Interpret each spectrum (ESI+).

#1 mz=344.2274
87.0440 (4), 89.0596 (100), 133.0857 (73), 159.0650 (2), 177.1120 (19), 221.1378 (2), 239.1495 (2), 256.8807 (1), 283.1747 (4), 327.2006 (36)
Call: heptaethylene glycol, OCCOCCOCCOCCOCCOCCOCCO; C14H30O8, [M+NH4]+. No standard was run. Class: Organooxygen compounds. (p = 0.96). RT 187 s.
Annotated peaks: 327.2006 C14H31O8+ loss of NH3; 177.1120 C8H17O4+ (*CCOCCOCCOCCO); 133.0857 C6H13O3+ (*CCOCCOCCO); 89.0596 C4H9O2+ (*CCOCCO); 87.0440 C4H7O2+
Ranked candidates for C14H30O8 [M+NH4]+: heptaethylene glycol, OCCOCCOCCOCCOCCOCCOCCO, p=0.96; other, p=0.04

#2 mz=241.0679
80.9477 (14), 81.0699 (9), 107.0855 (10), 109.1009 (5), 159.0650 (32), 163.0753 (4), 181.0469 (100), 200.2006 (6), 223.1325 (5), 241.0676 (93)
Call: triacetin, CC(=O)OCC(COC(C)=O)OC(C)=O or a close isomer (C9H14O6, [M+Na]+). Class: Glycerolipids. (p = 0.91). RT 43 s.
Annotated peaks: 241.0676 precursor; 181.0469 C7H10NaO4+ loss of C2H4O2; 159.0650 C7H11O4+ loss of C2H3NaO2; 81.0699 C6H9+
Ranked candidates for C9H14O6 [M+Na]+: triacetin, CC(=O)OCC(COC(C)=O)OC(C)=O, p=0.48; other, p=0.52

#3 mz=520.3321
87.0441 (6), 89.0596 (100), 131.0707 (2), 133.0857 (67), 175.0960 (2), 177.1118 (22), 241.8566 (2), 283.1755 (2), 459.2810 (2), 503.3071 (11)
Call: undecaethylene glycol, C22H46O12, [M+NH4]+, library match (level 2). SMILES OCCOCCOCCOCCOCCOCCOCCOCCOCCOCCOCCO. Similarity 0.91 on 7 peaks. RT 245 s.
Annotated peaks: 503.3071 C22H47O12+ loss of NH3; 177.1118 C8H17O4+ (*CCOCCOCCOCCO); 175.0960 C8H15O4+; 133.0857 C6H13O3+ (*CCOCCOCCO); 131.0707 C6H11O3+; 89.0596 C4H9O2+ (*CCOCCO); 87.0441 C4H7O2+

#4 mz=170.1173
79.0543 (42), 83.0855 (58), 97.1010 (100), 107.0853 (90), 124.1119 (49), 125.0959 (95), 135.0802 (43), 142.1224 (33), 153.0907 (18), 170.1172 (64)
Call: Composition C9H16NO2+; not identified further. (p = 1.00). RT 230 s.
Annotated peaks: 170.1172 precursor; 153.0907 C9H13O2+ loss of NH3; 142.1224 C8H16NO+ loss of CO; 135.0802 C9H11O+ loss of H2O + NH3; 125.0959 C8H13O+ loss of CH3NO; 124.1119 C8H14N+ loss of CH2O2; 107.0853 C8H11+ loss of CH5NO2; 97.1010 C7H13+ loss of C2H3NO2; 83.0855 C6H11+ loss of C3H5NO2; 79.0543 C6H7+ loss of C3H9NO2

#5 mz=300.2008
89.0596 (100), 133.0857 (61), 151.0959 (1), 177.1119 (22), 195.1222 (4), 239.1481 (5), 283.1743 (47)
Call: Hexaethylene glycol, OCCOCCOCCOCCOCCOCCO; C12H26O7, [M+NH4]+. No standard was run. Class: Organooxygen compounds. (p = 0.95). RT 167 s.
Annotated peaks: 283.1743 C12H27O7+ loss of NH3; 239.1481 C10H23O6+ (*OCCOCCOCCOCCOCCO); 195.1222 C8H19O5+ (*OCCOCCOCCOCCO); 133.0857 C6H13O3+ (*CCOCCOCCO); 89.0596 C4H9O2+ (*CCOCCO)
Ranked candidates for C12H26O7 [M+NH4]+: Hexaethylene glycol, OCCOCCOCCOCCOCCOCCO, p=0.95; other, p=0.05

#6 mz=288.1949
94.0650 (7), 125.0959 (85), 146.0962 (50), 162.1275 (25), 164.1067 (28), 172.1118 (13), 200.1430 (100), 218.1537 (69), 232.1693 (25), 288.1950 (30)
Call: Composition C18H26NO2+; not identified further. (p = 0.99). RT 582 s.
Annotated peaks: 288.1950 precursor; 232.1693 C15H22NO+ loss of C3H4O; 218.1537 C14H20NO+ loss of C4H6O; 200.1430 C14H18N+ loss of C4H8O2; 172.1118 C12H14N+; 164.1067 C10H14NO+; 162.1275 C11H16N+; 146.0962 C10H12N+; 125.0959 C8H13O+; 94.0650 C6H8N+

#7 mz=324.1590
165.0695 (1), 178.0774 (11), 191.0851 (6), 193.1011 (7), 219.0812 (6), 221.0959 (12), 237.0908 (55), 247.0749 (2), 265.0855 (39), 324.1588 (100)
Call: Composition C20H22NO3+; not identified further. (p = 1.00). RT 305 s.
Annotated peaks: 324.1588 precursor; 265.0855 C17H13O3+ loss of C3H9N; 237.0908 C16H13O2+ loss of C4H9NO; 221.0959 C16H13O+; 193.1011 C15H13+; 191.0851 C15H11+; 178.0774 C14H10+•

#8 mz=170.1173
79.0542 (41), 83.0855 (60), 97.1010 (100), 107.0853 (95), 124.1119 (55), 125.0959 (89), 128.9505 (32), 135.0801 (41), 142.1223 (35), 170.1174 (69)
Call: Composition C9H16NO2+; not identified further. (p = 1.00). RT 225 s.
Annotated peaks: 170.1174 precursor; 142.1223 C8H16NO+ loss of CO; 135.0801 C9H11O+ loss of H2O + NH3; 125.0959 C8H13O+ loss of CH3NO; 124.1119 C8H14N+ loss of CH2O2; 107.0853 C8H11+ loss of CH5NO2; 97.1010 C7H13+ loss of C2H3NO2; 83.0855 C6H11+ loss of C3H5NO2; 79.0542 C6H7+ loss of C3H9NO2

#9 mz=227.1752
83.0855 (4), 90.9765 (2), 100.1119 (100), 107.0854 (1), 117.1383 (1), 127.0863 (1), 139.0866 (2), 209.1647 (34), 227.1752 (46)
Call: Composition C12H23N2O2+; not identified further. (p = 1.00). RT 153 s.
Annotated peaks: 227.1752 precursor; 209.1647 C12H21N2O+ loss of H2O; 100.1119 C6H14N+; 83.0855 C6H11+

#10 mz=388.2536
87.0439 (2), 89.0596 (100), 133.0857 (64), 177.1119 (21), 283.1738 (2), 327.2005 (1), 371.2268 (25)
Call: Octaethylene glycol, OCCOCCOCCOCCOCCOCCOCCOCCO; C16H34O9, [M+NH4]+. No standard was run. Class: Organooxygen compounds. (p = 0.91). RT 206 s.
Annotated peaks: 371.2268 C16H35O9+ loss of NH3; 177.1119 C8H17O4+ (*CCOCCOCCOCCO); 133.0857 C6H13O3+ (*CCOCCOCCO); 89.0596 C4H9O2+ (*CCOCCO)
Ranked candidates for C16H34O9 [M+NH4]+: Octaethylene glycol, OCCOCCOCCOCCOCCOCCOCCOCCO, p=0.91; other, p=0.09

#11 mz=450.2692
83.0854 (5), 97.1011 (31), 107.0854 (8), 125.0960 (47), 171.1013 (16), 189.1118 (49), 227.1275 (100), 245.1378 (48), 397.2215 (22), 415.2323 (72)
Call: Best ion formula, uncertain: C21H40NO9+. RT 476 s.
Annotated peaks: 415.2323 C21H35O8+ loss of H2O + NH3; 397.2215 C21H33O7+ loss of 2 H2O + NH3; 245.1378 C12H21O5+; 227.1275 C12H19O4+; 189.1118 C9H17O4+; 171.1013 C9H15O3+; 125.0960 C8H13O+; 107.0854 C8H11+; 97.1011 C7H13+; 83.0854 C6H11+

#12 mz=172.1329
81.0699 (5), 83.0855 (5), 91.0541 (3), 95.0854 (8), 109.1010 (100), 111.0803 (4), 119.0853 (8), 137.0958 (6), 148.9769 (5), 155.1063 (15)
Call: Ion C9H18NO2+, likely [M+NH4]+ of C9H14O2; structure open. (p = 0.83). RT 421 s.
Annotated peaks: 155.1063 C9H15O2+ loss of NH3; 137.0958 C9H13O+ loss of H2O + NH3; 119.0853 C9H11+ loss of 2 H2O + NH3; 111.0803 C7H11O+ loss of C2H7NO; 109.1010 C8H13+ loss of CH5NO2; 95.0854 C7H11+ loss of C2H7NO2; 83.0855 C6H11+ loss of C3H7NO2; 81.0699 C6H9+ loss of C3H9NO2

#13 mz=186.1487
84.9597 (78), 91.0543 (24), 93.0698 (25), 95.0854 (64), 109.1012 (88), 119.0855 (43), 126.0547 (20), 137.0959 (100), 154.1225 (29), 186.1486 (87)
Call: Ion C10H20NO2+, likely [M+H]+ of C10H19NO2; structure open. (p = 0.92). RT 346 s.
Annotated peaks: 186.1486 precursor; 154.1225 C9H16NO+ loss of CH4O; 137.0959 C9H13O+ loss of CH7NO; 119.0855 C9H11+ loss of CH9NO2; 109.1012 C8H13+ loss of C2H7NO2; 95.0854 C7H11+ loss of C3H9NO2; 93.0698 C7H9+ loss of C3H11NO2; 91.0543 C7H7+ loss of C3H13NO2
Ranked candidates for C10H19NO2 [M+H]+: methyl 2-[1-(aminomethyl)cyclohexyl]acetate, COC(=O)CC1(CN)CCCCC1, p=0.26; other, p=0.74

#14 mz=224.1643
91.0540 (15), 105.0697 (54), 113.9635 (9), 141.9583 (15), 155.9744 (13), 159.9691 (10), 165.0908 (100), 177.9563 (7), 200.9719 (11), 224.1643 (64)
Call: Composition C13H22NO2+; not identified further. (p = 1.00). RT 169 s.
Annotated peaks: 224.1643 precursor; 165.0908 C10H13O2+ loss of C3H9N; 105.0697 C8H9+; 91.0540 C7H7+

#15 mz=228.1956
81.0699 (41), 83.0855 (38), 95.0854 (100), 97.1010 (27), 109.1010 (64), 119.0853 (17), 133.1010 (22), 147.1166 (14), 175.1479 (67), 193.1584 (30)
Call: Composition C13H26NO2+; not identified further. Class: Fatty Acyls. (p = 1.00). RT 491 s.
Annotated peaks: 193.1584 C13H21O+ loss of H2O + NH3; 175.1479 C13H19+ loss of 2 H2O + NH3; 147.1166 C11H15+ loss of C2H11NO2; 133.1010 C10H13+ loss of C3H13NO2; 119.0853 C9H11+; 109.1010 C8H13+; 97.1010 C7H13+; 95.0854 C7H11+; 83.0855 C6H11+; 81.0699 C6H9+

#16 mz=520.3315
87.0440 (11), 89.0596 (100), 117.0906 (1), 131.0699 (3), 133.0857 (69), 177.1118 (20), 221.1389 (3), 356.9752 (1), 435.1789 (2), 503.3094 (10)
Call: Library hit: undecaethylene glycol; C22H46O12; [M+NH4]+; OCCOCCOCCOCCOCCOCCOCCOCCOCCOCCOCCO. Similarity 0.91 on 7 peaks. RT 240 s.
Annotated peaks: 221.1389 C10H21O5+ (*CCOCCOCCOCCOCCO); 177.1118 C8H17O4+ (*CCOCCOCCOCCO); 133.0857 C6H13O3+ (*CCOCCOCCO); 131.0699 C6H11O3+; 89.0596 C4H9O2+ (*CCOCCO); 87.0440 C4H7O2+

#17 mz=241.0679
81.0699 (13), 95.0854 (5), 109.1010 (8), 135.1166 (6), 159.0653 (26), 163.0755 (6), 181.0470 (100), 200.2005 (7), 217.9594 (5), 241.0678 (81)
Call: triacetin, CC(=O)OCC(COC(C)=O)OC(C)=O or a close isomer (C9H14O6, [M+Na]+). Class: Glycerolipids. (p = 0.91). RT 81 s.
Annotated peaks: 241.0678 precursor; 181.0470 C7H10NaO4+ loss of C2H4O2; 159.0653 C7H11O4+ loss of C2H3NaO2; 95.0854 C7H11+; 81.0699 C6H9+
Ranked candidates for C9H14O6 [M+Na]+: triacetin, CC(=O)OCC(COC(C)=O)OC(C)=O, p=0.47; other, p=0.53

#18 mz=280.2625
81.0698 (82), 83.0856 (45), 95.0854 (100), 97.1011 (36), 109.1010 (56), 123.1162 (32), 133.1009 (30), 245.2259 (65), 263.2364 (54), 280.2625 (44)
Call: Composition C18H34NO+; not identified further. (p = 0.99). RT 604 s.
Annotated peaks: 280.2625 precursor; 263.2364 C18H31O+ loss of NH3; 245.2259 C18H29+ loss of H2O + NH3; 133.1009 C10H13+; 123.1162 C9H15+; 109.1010 C8H13+; 97.1011 C7H13+; 95.0854 C7H11+; 83.0856 C6H11+; 81.0698 C6H9+

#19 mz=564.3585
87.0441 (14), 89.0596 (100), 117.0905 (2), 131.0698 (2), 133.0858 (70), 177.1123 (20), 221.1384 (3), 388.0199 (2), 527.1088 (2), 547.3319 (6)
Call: Level 2: dodecaethylene glycol | C24H50O13 | [M+NH4]+ | C(COCCOCCOCCOCCOCCOCCO)OCCOCCOCCOCCOCCO. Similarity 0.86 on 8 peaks. RT 265 s.
Annotated peaks: 547.3319 C24H51O13+ loss of NH3; 221.1384 C10H21O5+ (*CCOCCOCCOCCOCCO); 177.1123 C8H17O4+ (*CCOCCOCCOCCO); 133.0858 C6H13O3+ (*CCOCCOCCO); 131.0698 C6H11O3+; 117.0905 C6H13O2+; 89.0596 C4H9O2+ (*CCOCCO); 87.0441 C4H7O2+

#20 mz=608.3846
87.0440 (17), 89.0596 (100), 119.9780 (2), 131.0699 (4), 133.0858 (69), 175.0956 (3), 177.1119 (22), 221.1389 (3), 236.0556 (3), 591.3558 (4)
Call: Tentative: HO-PEG13-OH (C26H54O14, [M+NH4]+), OCCOCCOCCOCCOCCOCCOCCOCCOCCOCCOCCOCCOCCO, or a close isomer. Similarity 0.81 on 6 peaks. RT 275 s.
Annotated peaks: 221.1389 C10H21O5+; 177.1119 C8H17O4+; 133.0858 C6H13O3+; 89.0596 C4H9O2+; 87.0440 C4H7O2+

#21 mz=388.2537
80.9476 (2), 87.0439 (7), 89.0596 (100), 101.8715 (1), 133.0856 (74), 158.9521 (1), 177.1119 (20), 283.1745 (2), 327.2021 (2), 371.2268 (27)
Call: Octaethylene glycol, OCCOCCOCCOCCOCCOCCOCCOCCO; C16H34O9, [M+NH4]+. No standard was run. (p = 0.91). RT 197 s.
Annotated peaks: 371.2268 C16H35O9+ loss of NH3; 177.1119 C8H17O4+ (*CCOCCOCCOCCO); 133.0856 C6H13O3+ (*CCOCCOCCO); 89.0596 C4H9O2+ (*CCOCCO); 87.0439 C4H7O2+
Ranked candidates for C16H34O9 [M+NH4]+: Octaethylene glycol, OCCOCCOCCOCCOCCOCCOCCOCCO, p=0.91; other, p=0.09

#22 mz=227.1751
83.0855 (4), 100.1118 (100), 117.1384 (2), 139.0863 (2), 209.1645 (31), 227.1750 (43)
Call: Composition C12H23N2O2+; not identified further. (p = 1.00). RT 169 s.
Annotated peaks: 227.1750 precursor; 209.1645 C12H21N2O+ loss of H2O; 100.1118 C6H14N+; 83.0855 C6H11+

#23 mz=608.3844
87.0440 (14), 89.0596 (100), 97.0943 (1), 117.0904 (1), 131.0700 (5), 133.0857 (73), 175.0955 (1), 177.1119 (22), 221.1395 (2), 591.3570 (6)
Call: Level 3: C26H54O14 | [M+NH4]+ | HO-PEG13-OH or isomer | OCCOCCOCCOCCOCCOCCOCCOCCOCCOCCOCCOCCOCCO. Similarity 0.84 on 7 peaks. RT 264 s.
Annotated peaks: 177.1119 C8H17O4+; 133.0857 C6H13O3+; 117.0904 C6H13O2+; 89.0596 C4H9O2+; 87.0440 C4H7O2+

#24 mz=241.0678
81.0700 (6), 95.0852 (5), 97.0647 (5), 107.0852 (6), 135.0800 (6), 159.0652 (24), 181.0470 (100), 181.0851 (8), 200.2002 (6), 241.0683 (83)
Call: triacetin, CC(=O)OCC(COC(C)=O)OC(C)=O or a close isomer (C9H14O6, [M+Na]+). Class: Glycerolipids. (p = 0.92). RT 107 s.
Annotated peaks: 241.0683 precursor; 181.0470 C7H10NaO4+ loss of C2H4O2; 159.0652 C7H11O4+ loss of C2H3NaO2; 97.0647 C6H9O+; 95.0852 C7H11+; 81.0700 C6H9+
Ranked candidates for C9H14O6 [M+Na]+: triacetin, CC(=O)OCC(COC(C)=O)OC(C)=O, p=0.48; other, p=0.52

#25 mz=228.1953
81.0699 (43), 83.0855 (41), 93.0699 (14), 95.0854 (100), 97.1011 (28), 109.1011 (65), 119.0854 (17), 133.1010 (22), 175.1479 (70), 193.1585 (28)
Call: Composition C13H26NO2+; not identified further. Class: Fatty Acyls. (p = 1.00). RT 593 s.
Annotated peaks: 193.1585 C13H21O+ loss of H2O + NH3; 175.1479 C13H19+ loss of 2 H2O + NH3; 133.1010 C10H13+ loss of C3H13NO2; 119.0854 C9H11+; 109.1011 C8H13+; 97.1011 C7H13+; 95.0854 C7H11+; 93.0699 C7H9+; 83.0855 C6H11+; 81.0699 C6H9+

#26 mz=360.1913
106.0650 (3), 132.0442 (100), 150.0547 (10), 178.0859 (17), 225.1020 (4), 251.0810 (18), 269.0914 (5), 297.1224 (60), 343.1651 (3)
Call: Ion C19H26N3O4+, likely [M+NH4]+ of C19H22N2O4; structure open. (p = 0.79). RT 571 s.
Annotated peaks: 297.1224 C17H17N2O3+ loss of C2H9NO; 225.1020 C14H13N2O+; 178.0859 C10H12NO2+; 150.0547 C8H8NO2+; 132.0442 C8H6NO+
Ranked candidates for C19H22N2O4 [M+NH4]+: CCOC(=O)Nc1ccccc1Cc1ccccc1NC(=O)OCC, p=0.44; CCOC(=O)Nc1ccc(Cc2ccc(NC(=O)OCC)cc2)cc1, p=0.20; other, p=0.36

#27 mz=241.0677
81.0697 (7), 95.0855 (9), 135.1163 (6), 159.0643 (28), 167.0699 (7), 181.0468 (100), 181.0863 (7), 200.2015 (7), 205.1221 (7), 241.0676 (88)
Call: triacetin, CC(=O)OCC(COC(C)=O)OC(C)=O or a close isomer (C9H14O6, [M+Na]+). Class: Glycerolipids. (p = 0.92). RT 59 s.
Annotated peaks: 241.0676 precursor; 181.0468 C7H10NaO4+ loss of C2H4O2; 167.0699 C9H11O3+ loss of H3NaO3; 159.0643 C7H11O4+ loss of C2H3NaO2; 95.0855 C7H11+; 81.0697 C6H9+
Ranked candidates for C9H14O6 [M+Na]+: triacetin, CC(=O)OCC(COC(C)=O)OC(C)=O, p=0.48; other, p=0.52

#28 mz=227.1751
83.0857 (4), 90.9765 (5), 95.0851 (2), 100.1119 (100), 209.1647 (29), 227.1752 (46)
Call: Composition C12H23N2O2+; not identified further. (p = 1.00). RT 175 s.
Annotated peaks: 227.1752 precursor; 209.1647 C12H21N2O+ loss of H2O; 100.1119 C6H14N+

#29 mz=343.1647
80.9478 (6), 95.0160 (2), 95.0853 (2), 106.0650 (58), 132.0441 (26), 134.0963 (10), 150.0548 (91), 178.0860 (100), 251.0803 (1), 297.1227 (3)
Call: Ion C19H23N2O4+, likely [M+H]+ of C19H22N2O4; structure open. Class: Benzene and substituted derivatives. (p = 0.99). RT 581 s.
Annotated peaks: 178.0860 C10H12NO2+; 150.0548 C8H8NO2+; 134.0963 C9H12N+; 132.0441 C8H6NO+; 106.0650 C7H8N+
Ranked candidates for C19H22N2O4 [M+H]+: CCOC(=O)Nc1ccc(Cc2ccc(NC(=O)OCC)cc2)cc1, p=0.44; CCOC(=O)c1ccc(NCNc2ccc(C(=O)OCC)cc2)cc1, p=0.11; other, p=0.45

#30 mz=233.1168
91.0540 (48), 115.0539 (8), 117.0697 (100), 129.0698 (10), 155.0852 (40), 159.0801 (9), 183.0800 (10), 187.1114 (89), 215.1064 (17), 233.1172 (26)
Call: Neutral formula C14H16O3 ([M+H]+); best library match Dihydrokavain, SMILES COC1=CC(=O)OC(CCc2ccccc2)C1. Class: Phenylpropanoids and polyketides > Kavalactones. RT 514 s.
Annotated peaks: 233.1172 precursor; 215.1064 C14H15O2+ loss of H2O; 187.1114 C13H15O+ loss of CH2O2; 183.0800 C13H11O+ loss of CH6O2; 159.0801 C11H11O+ loss of C3H6O2; 155.0852 C12H11+ loss of C2H6O3; 129.0698 C10H9+; 117.0697 C9H9+; 115.0539 C9H7+; 91.0540 C7H7+ benzyl/tropylium

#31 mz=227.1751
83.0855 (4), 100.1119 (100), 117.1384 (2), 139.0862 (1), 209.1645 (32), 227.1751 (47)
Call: Composition C12H23N2O2+; not identified further. (p = 1.00). RT 163 s.
Annotated peaks: 227.1751 precursor; 209.1645 C12H21N2O+ loss of H2O; 100.1119 C6H14N+

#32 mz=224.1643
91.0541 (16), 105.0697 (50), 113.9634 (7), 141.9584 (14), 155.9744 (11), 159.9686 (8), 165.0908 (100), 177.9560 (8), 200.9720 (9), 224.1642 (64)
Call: Composition C13H22NO2+; not identified further. (p = 1.00). RT 179 s.
Annotated peaks: 224.1642 precursor; 165.0908 C10H13O2+ loss of C3H9N; 105.0697 C8H9+; 91.0541 C7H7+

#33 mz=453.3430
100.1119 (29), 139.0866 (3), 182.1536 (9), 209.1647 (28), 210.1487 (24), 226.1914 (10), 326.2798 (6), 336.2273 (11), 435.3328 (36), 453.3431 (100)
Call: Composition C24H45N4O4+; not identified further. Class: Lactams. (p = 1.00). RT 268 s.
Annotated peaks: 453.3431 precursor; 435.3328 C24H43N4O3+ loss of H2O; 336.2273 C18H30N3O3+; 326.2798 C18H36N3O2+; 226.1914 C12H24N3O+; 210.1487 C12H20NO2+; 209.1647 C12H21N2O+; 182.1536 C11H20NO+; 139.0866 C7H11N2O+; 100.1119 C6H14N+

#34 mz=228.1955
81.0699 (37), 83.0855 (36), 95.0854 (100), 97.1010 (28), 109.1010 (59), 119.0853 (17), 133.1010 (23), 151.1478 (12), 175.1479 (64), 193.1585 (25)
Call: Composition C13H26NO2+; not identified further. Class: Fatty Acyls. (p = 1.00). RT 480 s.
Annotated peaks: 193.1585 C13H21O+ loss of H2O + NH3; 175.1479 C13H19+ loss of 2 H2O + NH3; 151.1478 C11H19+ loss of C2H7NO2; 133.1010 C10H13+ loss of C3H13NO2; 119.0853 C9H11+; 109.1010 C8H13+; 97.1010 C7H13+; 95.0854 C7H11+; 83.0855 C6H11+; 81.0699 C6H9+

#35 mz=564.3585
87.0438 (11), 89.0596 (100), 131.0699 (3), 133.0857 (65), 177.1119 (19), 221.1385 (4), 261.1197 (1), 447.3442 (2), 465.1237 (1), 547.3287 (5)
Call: Neutral formula C24H50O13 ([M+NH4]+); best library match dodecaethylene glycol, SMILES C(COCCOCCOCCOCCOCCOCCOCCOCCOCCOCCO)OCCO. Class: Organic oxygen compounds / Organooxygen compounds. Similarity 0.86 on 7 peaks. RT 260 s.
Annotated peaks: 221.1385 C10H21O5+ (*CCOCCOCCOCCOCCO); 177.1119 C8H17O4+ (*CCOCCOCCOCCO); 133.0857 C6H13O3+ (*CCOCCOCCO); 131.0699 C6H11O3+; 89.0596 C4H9O2+ (*CCOCCO); 87.0438 C4H7O2+

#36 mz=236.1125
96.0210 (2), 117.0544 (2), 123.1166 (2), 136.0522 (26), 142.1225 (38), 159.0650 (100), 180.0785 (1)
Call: Composition C9H18NO6+; not identified further. (p = 1.00). RT 400 s.
Annotated peaks: 159.0650 C7H11O4+ loss of C2H7NO2; 136.0522 C8H8O2+•

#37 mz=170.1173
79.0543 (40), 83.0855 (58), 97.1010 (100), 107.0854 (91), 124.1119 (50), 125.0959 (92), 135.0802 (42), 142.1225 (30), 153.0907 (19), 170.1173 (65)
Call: Composition C9H16NO2+; not identified further. (p = 1.00). RT 235 s.
Annotated peaks: 170.1173 precursor; 153.0907 C9H13O2+ loss of NH3; 142.1225 C8H16NO+ loss of CO; 135.0802 C9H11O+ loss of H2O + NH3; 125.0959 C8H13O+ loss of CH3NO; 124.1119 C8H14N+ loss of CH2O2; 107.0854 C8H11+ loss of CH5NO2; 97.1010 C7H13+ loss of C2H3NO2; 83.0855 C6H11+ loss of C3H5NO2; 79.0543 C6H7+ loss of C3H9NO2

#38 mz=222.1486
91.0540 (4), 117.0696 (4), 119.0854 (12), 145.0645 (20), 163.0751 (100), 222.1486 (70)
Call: Composition C13H20NO2+; not identified further. (p = 1.00). RT 186 s.
Annotated peaks: 222.1486 precursor; 163.0751 C10H11O2+ loss of C3H9N; 145.0645 C10H9O+ loss of C3H11NO; 119.0854 C9H11+; 117.0696 C9H9+
